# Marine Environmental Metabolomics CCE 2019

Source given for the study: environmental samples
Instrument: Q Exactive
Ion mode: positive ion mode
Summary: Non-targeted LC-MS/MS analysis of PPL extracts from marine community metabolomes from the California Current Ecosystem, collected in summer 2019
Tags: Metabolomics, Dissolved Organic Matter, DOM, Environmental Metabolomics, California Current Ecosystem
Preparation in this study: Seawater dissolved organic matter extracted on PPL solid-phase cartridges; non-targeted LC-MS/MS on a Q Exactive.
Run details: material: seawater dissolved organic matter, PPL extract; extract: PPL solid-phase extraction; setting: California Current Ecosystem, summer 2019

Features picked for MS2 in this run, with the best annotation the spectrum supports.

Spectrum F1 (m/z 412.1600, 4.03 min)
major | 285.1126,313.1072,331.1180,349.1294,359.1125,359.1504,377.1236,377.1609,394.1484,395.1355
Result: The ion is C19H26NO9+.
Peak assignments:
  395.1355 = C19H23O9+ (loss of NH3)
  377.1236 = C19H21O8+ (loss of H2O + NH3)
  359.1125 = C19H19O7+ (loss of 2 H2O + NH3)
  349.1294 = C18H21O7+ (loss of CH5NO2)
  331.1180 = C18H19O6+ (loss of CH7NO3)
  313.1072 = C18H17O5+ (loss of CH9NO4)
  285.1126 = C17H17O4+

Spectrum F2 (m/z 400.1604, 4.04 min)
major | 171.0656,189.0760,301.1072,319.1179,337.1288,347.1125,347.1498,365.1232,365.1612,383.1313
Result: Ion C18H26NO9+, likely [M+NH4]+ of C18H22O9; structure open.
Peak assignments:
  365.1232 = C18H21O8+ (loss of H2O + NH3)
  347.1125 = C18H19O7+ (loss of 2 H2O + NH3)
  337.1288 = C17H21O7+ (loss of CH5NO2)
  319.1179 = C17H19O6+ (loss of CH7NO3)
  301.1072 = C17H17O5+ (loss of CH9NO4)
  189.0760 = C8H13O5+
  171.0656 = C8H11O4+

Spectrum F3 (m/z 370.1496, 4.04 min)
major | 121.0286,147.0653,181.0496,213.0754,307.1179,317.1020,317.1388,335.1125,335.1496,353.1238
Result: The ion is C17H24NO8+.
Peak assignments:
  353.1238 = C17H21O8+ (loss of NH3)
  335.1125 = C17H19O7+ (loss of H2O + NH3)
  317.1020 = C17H17O6+ (loss of 2 H2O + NH3)
  307.1179 = C16H19O6+ (loss of CH5NO2)
  181.0496 = C9H9O4+
  147.0653 = C6H11O4+
  121.0286 = C7H5O2+
